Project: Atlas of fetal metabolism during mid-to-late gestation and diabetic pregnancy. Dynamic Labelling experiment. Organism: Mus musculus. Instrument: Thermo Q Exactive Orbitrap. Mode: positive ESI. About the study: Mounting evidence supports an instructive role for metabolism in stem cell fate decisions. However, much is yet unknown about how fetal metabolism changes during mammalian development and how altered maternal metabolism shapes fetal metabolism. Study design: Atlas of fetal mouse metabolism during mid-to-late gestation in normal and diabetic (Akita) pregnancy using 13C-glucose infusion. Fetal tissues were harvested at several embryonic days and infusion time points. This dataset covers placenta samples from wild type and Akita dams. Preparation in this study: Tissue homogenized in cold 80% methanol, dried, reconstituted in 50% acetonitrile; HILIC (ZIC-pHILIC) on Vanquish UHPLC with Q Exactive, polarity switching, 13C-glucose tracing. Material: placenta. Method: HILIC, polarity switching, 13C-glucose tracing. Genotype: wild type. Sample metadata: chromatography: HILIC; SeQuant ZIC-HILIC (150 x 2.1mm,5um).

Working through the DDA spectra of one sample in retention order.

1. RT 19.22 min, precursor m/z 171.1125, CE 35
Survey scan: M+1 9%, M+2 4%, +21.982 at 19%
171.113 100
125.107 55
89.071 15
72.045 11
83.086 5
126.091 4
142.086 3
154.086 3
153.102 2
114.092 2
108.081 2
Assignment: Composition C8H15N2O2+; not identified further.

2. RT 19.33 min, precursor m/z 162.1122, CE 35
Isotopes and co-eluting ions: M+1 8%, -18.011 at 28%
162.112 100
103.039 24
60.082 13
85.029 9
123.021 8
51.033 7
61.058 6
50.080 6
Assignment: Composition C7H16NO3+; not identified further.

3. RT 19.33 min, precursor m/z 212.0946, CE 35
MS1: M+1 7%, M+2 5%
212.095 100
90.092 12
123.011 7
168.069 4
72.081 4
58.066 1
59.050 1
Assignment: Main product ions: 168.069 C5H14NO3S+, 123.011 C3H7O3S+, 90.092 C4H12NO+. Composition C7H18NO4S+; not identified further. Likely class: Organic sulfonic acids and derivatives.

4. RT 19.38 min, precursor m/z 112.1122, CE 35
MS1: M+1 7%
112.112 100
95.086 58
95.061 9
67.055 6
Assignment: Composition C7H14N+; not identified further.

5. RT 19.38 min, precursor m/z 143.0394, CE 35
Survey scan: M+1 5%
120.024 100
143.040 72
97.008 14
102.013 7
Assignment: Unassigned.

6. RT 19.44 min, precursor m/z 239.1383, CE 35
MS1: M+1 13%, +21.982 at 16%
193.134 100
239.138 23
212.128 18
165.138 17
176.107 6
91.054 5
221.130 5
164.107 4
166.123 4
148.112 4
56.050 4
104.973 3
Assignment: Composition C12H19N2O3+; not identified further. Likely class: Carboxylic acids and derivatives.
Structure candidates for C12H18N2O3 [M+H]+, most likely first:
  O=C(O)C1C2CNCC(C2)C2CCCC(=O)N21, p=0.04
  2-amino-6-(2-formyl-5-methylpyrrol-1-yl)hexanoic acid, Cc1ccc(C=O)n1CCCCC(N)C(=O)O (in silico), p=0.04
  O=C(O)C1CC2(CN1)CC1(CCCC1)NC2=O, p=0.03
  none of these, p=0.89

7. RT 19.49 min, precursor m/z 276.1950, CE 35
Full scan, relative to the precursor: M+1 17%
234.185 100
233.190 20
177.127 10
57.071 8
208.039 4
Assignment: Assigned ions: 234.185 C15H24NO+, 233.190 C16H25O+. Composition C17H26NO2+; not identified further.

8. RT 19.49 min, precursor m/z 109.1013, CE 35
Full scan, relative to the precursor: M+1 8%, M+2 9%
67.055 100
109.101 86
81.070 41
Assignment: Composition C8H13+; not identified further.

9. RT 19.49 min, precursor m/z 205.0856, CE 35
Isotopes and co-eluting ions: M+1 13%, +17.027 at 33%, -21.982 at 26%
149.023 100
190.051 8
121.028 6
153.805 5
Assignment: Fragment formulas: 149.023 C8H5O3+, 121.028 C7H5O2+. Composition C12H13O3+; not identified further.
Structure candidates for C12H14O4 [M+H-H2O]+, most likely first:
  Diethyl phthalate, CCOC(=O)c1ccccc1C(=O)OCC, p=0.27
  none of these, p=0.73

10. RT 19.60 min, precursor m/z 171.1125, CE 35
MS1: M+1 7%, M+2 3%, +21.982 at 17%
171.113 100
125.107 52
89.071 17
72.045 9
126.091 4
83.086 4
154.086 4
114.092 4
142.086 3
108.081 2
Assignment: Composition C8H15N2O2+; not identified further.

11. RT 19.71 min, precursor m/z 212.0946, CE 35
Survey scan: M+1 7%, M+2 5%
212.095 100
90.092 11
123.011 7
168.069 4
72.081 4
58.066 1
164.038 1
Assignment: Fragment formulas: 123.011 C3H7O3S+, 90.092 C4H12NO+. Composition C7H18NO4S+; not identified further. Likely class: Organic sulfonic acids and derivatives.

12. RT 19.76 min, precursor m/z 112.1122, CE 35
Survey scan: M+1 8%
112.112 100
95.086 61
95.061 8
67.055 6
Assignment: Assigned ions: 95.086 C7H11+, 67.055 C5H7+. Composition C7H14N+; not identified further.

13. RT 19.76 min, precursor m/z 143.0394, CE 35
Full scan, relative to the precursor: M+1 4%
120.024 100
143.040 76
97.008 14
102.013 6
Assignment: Unassigned.

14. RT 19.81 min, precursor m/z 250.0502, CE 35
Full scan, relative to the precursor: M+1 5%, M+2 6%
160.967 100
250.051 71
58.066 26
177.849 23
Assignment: Composition C7H17KNO4S+; not identified further. This ion alone may not settle the call.

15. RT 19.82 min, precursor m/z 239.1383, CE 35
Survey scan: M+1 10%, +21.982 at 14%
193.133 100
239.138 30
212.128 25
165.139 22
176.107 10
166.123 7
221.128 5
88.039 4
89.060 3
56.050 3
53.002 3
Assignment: Peaks explained: 212.128 C11H18NO3+, 193.133 C11H17N2O+, 165.139 C10H17N2+. Composition C12H19N2O3+; not identified further. Likely class: Carboxylic acids and derivatives.
Structure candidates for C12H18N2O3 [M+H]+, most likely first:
  O=C(O)C1C2CNCC(C2)C2CCCC(=O)N21, p=0.04
  2-amino-6-(2-formyl-5-methylpyrrol-1-yl)hexanoic acid, Cc1ccc(C=O)n1CCCCC(N)C(=O)O (in silico), p=0.04
  O=C(O)C1CC2(CN1)CC1(CCCC1)NC2=O, p=0.03
  none of these, p=0.89

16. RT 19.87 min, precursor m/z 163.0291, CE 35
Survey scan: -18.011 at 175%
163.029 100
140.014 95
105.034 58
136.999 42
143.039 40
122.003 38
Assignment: Unknown.

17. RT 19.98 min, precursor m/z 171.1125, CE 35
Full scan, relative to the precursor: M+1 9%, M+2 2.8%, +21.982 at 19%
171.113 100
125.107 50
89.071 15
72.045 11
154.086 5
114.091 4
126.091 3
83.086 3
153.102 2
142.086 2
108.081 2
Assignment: Peaks explained: 125.107 C7H13N2+, 89.071 C3H9N2O+. Composition C8H15N2O2+; not identified further.

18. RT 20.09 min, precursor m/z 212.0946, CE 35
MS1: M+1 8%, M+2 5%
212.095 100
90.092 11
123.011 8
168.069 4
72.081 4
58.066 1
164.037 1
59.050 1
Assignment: Composition C7H18NO4S+; not identified further. Likely class: Organic sulfonic acids and derivatives.

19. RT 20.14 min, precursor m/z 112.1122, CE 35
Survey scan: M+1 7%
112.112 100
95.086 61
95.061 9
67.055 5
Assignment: Composition C7H14N+; not identified further.

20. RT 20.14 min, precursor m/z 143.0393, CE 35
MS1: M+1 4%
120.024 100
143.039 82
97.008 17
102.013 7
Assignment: No confident match or formula.

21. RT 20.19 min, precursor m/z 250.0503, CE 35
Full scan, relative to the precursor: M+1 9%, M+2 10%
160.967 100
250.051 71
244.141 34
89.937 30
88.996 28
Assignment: Composition C7H17KNO4S+; not identified further. This ion alone may not settle the call.

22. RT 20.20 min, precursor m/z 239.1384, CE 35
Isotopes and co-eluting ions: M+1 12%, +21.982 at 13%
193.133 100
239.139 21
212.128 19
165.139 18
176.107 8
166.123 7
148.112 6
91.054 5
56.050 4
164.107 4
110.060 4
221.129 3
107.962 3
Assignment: Fragment formulas: 212.128 C11H18NO3+, 193.133 C11H17N2O+, 176.107 C11H14NO+, 166.123 C10H16NO+, 165.139 C10H17N2+, 148.112 C10H14N+. Composition C12H19N2O3+; not identified further. Likely class: Carboxylic acids and derivatives.
Structure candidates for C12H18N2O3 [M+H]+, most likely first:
  O=C(O)C1C2CNCC(C2)C2CCCC(=O)N21, p=0.04
  2-amino-6-(2-formyl-5-methylpyrrol-1-yl)hexanoic acid, Cc1ccc(C=O)n1CCCCC(N)C(=O)O (in silico), p=0.04
  O=C(O)C1CC2(CN1)CC1(CCCC1)NC2=O, p=0.03
  none of these, p=0.89

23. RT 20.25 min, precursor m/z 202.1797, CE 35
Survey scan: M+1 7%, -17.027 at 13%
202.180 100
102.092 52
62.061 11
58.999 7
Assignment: Peaks explained: 102.092 C5H12NO+, 62.061 C2H8NO+. Composition C11H24NO2+; not identified further.
Structure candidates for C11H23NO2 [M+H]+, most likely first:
  4-Hydroxy-1-(2-hydroxyethyl)-2,2,6,6-tetramethylpiperidine, CC1(C)CC(O)CC(C)(C)N1CCO, p=0.35
  none of these, p=0.65

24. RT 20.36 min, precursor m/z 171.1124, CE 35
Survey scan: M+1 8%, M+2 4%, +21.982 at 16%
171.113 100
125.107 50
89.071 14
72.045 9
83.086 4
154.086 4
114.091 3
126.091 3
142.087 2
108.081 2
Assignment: Composition C8H15N2O2+; not identified further.

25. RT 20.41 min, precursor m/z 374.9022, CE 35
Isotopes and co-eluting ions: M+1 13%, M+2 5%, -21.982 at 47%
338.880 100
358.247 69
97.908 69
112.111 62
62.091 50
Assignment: Unknown.

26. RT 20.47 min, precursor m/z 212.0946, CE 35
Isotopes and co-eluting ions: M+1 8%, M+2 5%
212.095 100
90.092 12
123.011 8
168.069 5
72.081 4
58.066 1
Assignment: Composition C7H18NO4S+; not identified further. Likely class: Organic sulfonic acids and derivatives.

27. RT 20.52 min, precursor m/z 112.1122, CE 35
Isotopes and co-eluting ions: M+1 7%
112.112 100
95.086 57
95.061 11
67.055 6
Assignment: Fragments: 95.086 C7H11+, 67.055 C5H7+. Composition C7H14N+; not identified further.

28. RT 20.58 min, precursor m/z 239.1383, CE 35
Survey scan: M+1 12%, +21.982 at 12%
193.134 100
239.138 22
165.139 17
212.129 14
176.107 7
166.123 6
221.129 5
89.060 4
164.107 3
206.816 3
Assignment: Composition C12H19N2O3+; not identified further. Likely class: Carboxylic acids and derivatives.
Structure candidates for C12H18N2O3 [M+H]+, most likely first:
  O=C(O)C1C2CNCC(C2)C2CCCC(=O)N21, p=0.04
  2-amino-6-(2-formyl-5-methylpyrrol-1-yl)hexanoic acid, Cc1ccc(C=O)n1CCCCC(N)C(=O)O (in silico), p=0.04
  O=C(O)C1CC2(CN1)CC1(CCCC1)NC2=O, p=0.03
  none of these, p=0.89

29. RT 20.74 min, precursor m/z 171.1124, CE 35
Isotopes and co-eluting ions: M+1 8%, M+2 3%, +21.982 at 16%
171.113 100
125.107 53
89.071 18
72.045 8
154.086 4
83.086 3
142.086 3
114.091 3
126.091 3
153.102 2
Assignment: Fragments: 125.107 C7H13N2+, 89.071 C3H9N2O+. Composition C8H15N2O2+; not identified further.
